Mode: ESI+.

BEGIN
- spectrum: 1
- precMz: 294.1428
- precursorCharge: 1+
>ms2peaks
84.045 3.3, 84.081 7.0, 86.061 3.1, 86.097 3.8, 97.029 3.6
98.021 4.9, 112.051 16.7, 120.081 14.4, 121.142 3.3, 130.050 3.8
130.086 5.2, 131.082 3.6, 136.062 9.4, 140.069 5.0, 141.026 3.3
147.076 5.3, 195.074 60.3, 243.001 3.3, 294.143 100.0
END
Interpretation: C12H21N3NaO4+; most likely C12H21N3O4 as [M+Na]+. No structure assigned. (p = 0.95). Eluted at 39 s.
Peaks:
  84.045 = C4H6NO+
  84.081 = C5H10N+
  86.061 = C4H8NO+
  86.097 = C5H12N+
  97.029 = C5H5O2+
  98.021 = C2H5NNaO2+
  112.051 = C4H6N3O+
  120.081 = C8H10N+
  130.050 = C5H8NO3+
  130.086 = C6H12NO2+
  131.082 = C5H11N2O2+
  136.062 = C7H8N2O+•
  140.069 = C5H11NNaO2+
  147.076 = C5H11N2O3+
  195.074 = C7H12N2NaO3+ (loss of C5H9NO)
  294.143 = C12H21N3NaO4+ precursor

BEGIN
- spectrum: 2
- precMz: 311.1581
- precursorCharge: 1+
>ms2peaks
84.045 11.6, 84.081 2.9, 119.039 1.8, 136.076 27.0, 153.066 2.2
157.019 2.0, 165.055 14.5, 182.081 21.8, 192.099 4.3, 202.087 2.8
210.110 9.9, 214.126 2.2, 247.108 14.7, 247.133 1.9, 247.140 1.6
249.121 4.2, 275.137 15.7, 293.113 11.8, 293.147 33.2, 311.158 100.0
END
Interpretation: C13H24N2NaO5+; most likely C13H24N2O5 as [M+Na]+. No structure assigned. Another ion of the same compound would help confirm this. (p = 0.92). Eluted at 44 s.
Peaks:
  84.045 = C4H6NO+
  84.081 = C5H10N+
  136.076 = C8H10NO+
  153.066 = C7H9N2O2+
  165.055 = C9H9O3+
  182.081 = C9H12NO3+
  192.099 = C9H15NNaO2+
  202.087 = C12H12NO2+
  210.110 = C9H17NNaO3+
  249.121 = C11H18N2NaO3+ (loss of C2H6O2)
  293.147 = C13H22N2NaO4+ (loss of H2O)
  311.158 = C13H24N2NaO5+ precursor

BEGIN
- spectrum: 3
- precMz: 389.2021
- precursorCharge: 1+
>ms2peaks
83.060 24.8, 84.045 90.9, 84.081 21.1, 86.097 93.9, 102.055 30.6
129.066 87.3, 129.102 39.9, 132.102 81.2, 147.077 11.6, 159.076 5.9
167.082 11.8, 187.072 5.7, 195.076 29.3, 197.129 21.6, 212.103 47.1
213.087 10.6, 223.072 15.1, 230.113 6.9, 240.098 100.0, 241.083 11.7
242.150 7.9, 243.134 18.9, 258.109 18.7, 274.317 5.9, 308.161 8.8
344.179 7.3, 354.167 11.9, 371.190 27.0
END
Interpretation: C16H29N4O7+; most likely C16H28N4O7 as [M+H]+. No structure assigned. (p = 0.99). Eluted at 81 s.
Peaks:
  83.060 = C4H7N2+
  84.045 = C4H6NO+
  84.081 = C5H10N+
  86.097 = C5H12N+
  102.055 = C4H8NO2+
  129.066 = C5H9N2O2+
  129.102 = C6H13N2O+
  132.102 = C6H14NO2+
  147.077 = C5H11N2O3+
  159.076 = C6H11N2O3+
  167.082 = C8H11N2O2+
  187.072 = C7H11N2O4+
  195.076 = C9H11N2O3+
  197.129 = C10H17N2O2+
  212.103 = C9H14N3O3+
  213.087 = C9H13N2O4+
  230.113 = C9H16N3O4+
  240.098 = C10H14N3O4+
  242.150 = C11H20N3O3+
  243.134 = C11H19N2O4+
  258.109 = C10H16N3O5+
  308.161 = C15H22N3O4+ (loss of CH7NO3)
  354.167 = C16H24N3O6+ (loss of H2O + NH3)

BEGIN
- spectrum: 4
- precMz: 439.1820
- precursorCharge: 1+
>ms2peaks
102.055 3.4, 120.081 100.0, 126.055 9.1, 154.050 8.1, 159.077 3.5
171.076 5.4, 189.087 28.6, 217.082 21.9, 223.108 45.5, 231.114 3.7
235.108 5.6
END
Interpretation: C19H27N4O8+; most likely C19H26N4O8 as [M+H]+. No structure assigned. (p = 0.98). Eluted at 96 s.
Peaks:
  120.081 = C8H10N+
  126.055 = C6H8NO2+
  154.050 = C7H8NO3+
  171.076 = C7H11N2O3+
  189.087 = C7H13N2O4+
  217.082 = C8H13N2O5+
  223.108 = C11H15N2O3+
  235.108 = C12H15N2O3+
Chance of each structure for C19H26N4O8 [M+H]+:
  NC(CO)C(=O)NC(CCC(=O)O)C(=O)NC(Cc1ccccc1)C(=O)NCC(=O)O (in silico) (19%)
  other (81%)

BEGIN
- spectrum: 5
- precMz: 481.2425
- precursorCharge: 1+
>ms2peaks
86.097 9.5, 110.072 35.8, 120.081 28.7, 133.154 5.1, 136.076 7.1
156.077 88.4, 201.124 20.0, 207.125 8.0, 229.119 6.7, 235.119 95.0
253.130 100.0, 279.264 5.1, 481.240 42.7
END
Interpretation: C21H33N6O7+; most likely C21H32N6O7 as [M+H]+. No structure assigned. (p = 0.99). Eluted at 101 s.
Peaks:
  86.097 = C5H12N+
  110.072 = C5H8N3+
  120.081 = C8H10N+
  136.076 = C8H10NO+
  156.077 = C6H10N3O2+
  201.124 = C9H17N2O3+
  235.119 = C11H15N4O2+
  253.130 = C11H17N4O3+
  481.240 = C21H33N6O7+ precursor

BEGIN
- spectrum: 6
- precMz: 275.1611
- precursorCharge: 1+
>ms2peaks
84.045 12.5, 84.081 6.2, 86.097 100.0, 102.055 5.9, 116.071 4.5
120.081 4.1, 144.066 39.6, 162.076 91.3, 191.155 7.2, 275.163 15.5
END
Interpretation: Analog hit: Leu-Glu | CC(C)CC(N)C(=O)NC(CCC(=O)O)C(=O)O | [M+H]+ | delta +14.0157 | +CH2. (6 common, 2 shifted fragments) Likely C12H22N2O5, observed as [M+H]+. Reads as one more CH2 (methylated form or homolog). The link is tentative. Eluted at 102 s.
Peaks:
  84.045 = C4H6NO+
  84.081 = C5H10N+
  86.097 = C5H12N+
  102.055 = C4H8NO2+
  116.071 = C5H10NO2+
  144.066 = C6H10NO3+
  162.076 = C6H12NO4+
  275.163 = C12H23N2O5+ precursor

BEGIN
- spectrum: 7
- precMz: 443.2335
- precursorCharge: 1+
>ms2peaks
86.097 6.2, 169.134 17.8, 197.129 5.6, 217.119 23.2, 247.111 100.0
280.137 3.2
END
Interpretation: C20H35N4O5S+; most likely C20H34N4O5S as [M+H]+. No structure assigned. (p = 0.94). Eluted at 119 s.
Peaks:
  86.097 = C5H12N+
  169.134 = C9H17N2O+
  197.129 = C10H17N2O2+
  217.119 = C9H17N2O4+
Chance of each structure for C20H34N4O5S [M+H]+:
  CSCCC(NC(=O)C1CCCN1C(=O)C(NC(=O)C1CCCN1)C(C)C)C(=O)O (in silico) (21%)
  other (79%)

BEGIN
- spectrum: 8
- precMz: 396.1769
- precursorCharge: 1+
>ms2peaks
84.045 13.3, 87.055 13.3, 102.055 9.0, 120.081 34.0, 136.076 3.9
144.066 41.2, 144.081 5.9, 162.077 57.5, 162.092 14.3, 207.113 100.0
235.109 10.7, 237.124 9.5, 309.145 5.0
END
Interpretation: C18H26N3O7+; most likely C18H25N3O7 as [M+H]+. No structure assigned. (p = 0.96). Eluted at 129 s.
Peaks:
  84.045 = C4H6NO+
  87.055 = C3H7N2O+
  102.055 = C4H8NO2+
  120.081 = C8H10N+
  144.066 = C6H10NO3+
  144.081 = C10H10N+
  162.077 = C6H12NO4+
  162.092 = C10H12NO+
  207.113 = C11H15N2O2+
  235.109 = C12H15N2O3+
  237.124 = C12H17N2O3+
  309.145 = C15H21N2O5+ (loss of C3H5NO2)
Chance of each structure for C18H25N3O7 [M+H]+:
  COC(=O)C(CCC(=O)O)NC(=O)C(Cc1ccccc1)NC(=O)C(N)CO (in silico) (11%)
  other (89%)

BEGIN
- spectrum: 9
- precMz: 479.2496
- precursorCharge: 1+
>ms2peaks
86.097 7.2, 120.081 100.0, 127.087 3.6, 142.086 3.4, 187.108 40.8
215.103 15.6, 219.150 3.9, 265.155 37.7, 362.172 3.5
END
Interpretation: C23H35N4O7+; most likely C23H34N4O7 as [M+H]+. No structure assigned. (p = 0.98). Eluted at 153 s.
Peaks:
  86.097 = C5H12N+
  120.081 = C8H10N+
  187.108 = C8H15N2O3+
  215.103 = C9H15N2O4+
  265.155 = C14H21N2O3+
Chance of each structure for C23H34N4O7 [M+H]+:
  CC(C)C(NC(=O)C(Cc1ccccc1)NC(=O)C(NC(=O)C(N)CC(=O)O)C(C)C)C(=O)O (in silico) (19%)
  other (81%)

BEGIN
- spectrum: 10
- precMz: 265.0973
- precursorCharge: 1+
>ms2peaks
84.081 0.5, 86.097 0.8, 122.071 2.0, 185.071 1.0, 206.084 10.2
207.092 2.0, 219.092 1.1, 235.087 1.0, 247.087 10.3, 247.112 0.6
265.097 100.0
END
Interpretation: C16H13N2O2+; most likely C16H12N2O2 as [M+H]+. No structure assigned. (p = 0.97). Eluted at 166 s.
Peaks:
  185.071 = C11H9N2O+ (loss of C5H4O)
  206.084 = C14H10N2+•
  207.092 = C14H11N2+ (loss of C2H2O2)
  219.092 = C15H11N2+ (loss of CH2O2)
  235.087 = C15H11N2O+ (loss of CH2O)
  247.087 = C16H11N2O+ (loss of H2O)
  265.097 = C16H13N2O2+ precursor
Chance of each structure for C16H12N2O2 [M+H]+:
  [2-(9H-pyrido[3,4-b]indol-1-yl)furan-3-yl]methanol, OCc1ccoc1-c1nccc2c1[nH]c1ccccc12 (22%)
  Perlolyrine, OCc1ccc(-c2nccc3c2[nH]c2ccccc23)o1 (22%)
  OCc1ccc(-c2nccc3[nH]c4ccccc4c23)o1 (6%)
  other (50%)

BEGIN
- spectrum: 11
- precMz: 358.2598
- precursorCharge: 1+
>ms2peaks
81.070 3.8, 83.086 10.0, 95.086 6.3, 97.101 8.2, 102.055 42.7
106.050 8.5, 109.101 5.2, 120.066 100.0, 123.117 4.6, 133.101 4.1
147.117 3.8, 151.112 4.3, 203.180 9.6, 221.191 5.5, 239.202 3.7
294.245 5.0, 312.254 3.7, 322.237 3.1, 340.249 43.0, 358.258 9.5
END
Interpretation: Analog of FA 13:1 amide of threonine; mass difference +44.0262, +C2H4O. (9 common, 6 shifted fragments) That gives C19H35NO5 ([M+H]+). The scaffold is a hypothesis. Eluted at 259 s.
Peaks:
  81.070 = C6H9+
  83.086 = C6H11+
  95.086 = C7H11+
  97.101 = C7H13+
  102.055 = C4H8NO2+
  109.101 = C8H13+
  120.066 = C4H10NO3+
  123.117 = C9H15+
  151.112 = C10H15O+
  221.191 = C15H25O+
  239.202 = C15H27O2+
  340.249 = C19H34NO4+ (loss of H2O)
  358.258 = C19H36NO5+ precursor

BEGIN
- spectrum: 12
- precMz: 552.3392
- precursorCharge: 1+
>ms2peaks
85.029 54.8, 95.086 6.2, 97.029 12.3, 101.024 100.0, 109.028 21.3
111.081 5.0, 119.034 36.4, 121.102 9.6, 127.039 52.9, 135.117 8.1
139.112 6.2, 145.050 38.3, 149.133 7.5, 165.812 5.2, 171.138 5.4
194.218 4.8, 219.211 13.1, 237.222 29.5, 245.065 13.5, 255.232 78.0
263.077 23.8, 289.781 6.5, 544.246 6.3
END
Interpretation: C26H50NO11+; most likely C26H46O11 as [M+NH4]+. No structure assigned. (p = 0.98). Eluted at 265 s.
Peaks:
  85.029 = C4H5O2+
  95.086 = C7H11+
  97.029 = C5H5O2+
  101.024 = C4H5O3+
  109.028 = C6H5O2+
  111.081 = C7H11O+
  119.034 = C4H7O4+
  121.102 = C9H13+
  127.039 = C6H7O3+
  135.117 = C10H15+
  139.112 = C9H15O+
  145.050 = C6H9O4+
  149.133 = C11H17+
  171.138 = C10H19O2+
  219.211 = C16H27+
  237.222 = C16H29O+
  245.065 = C10H13O7+
  255.232 = C16H31O2+
  263.077 = C10H15O8+

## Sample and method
Organism or sample type: Bacillus subtilis
Acquired on: Q Exactive
Title: Bacillus-Fungus interaction IV
Keywords: metabolomics, microbial ecology, chemical ecology
MassIVE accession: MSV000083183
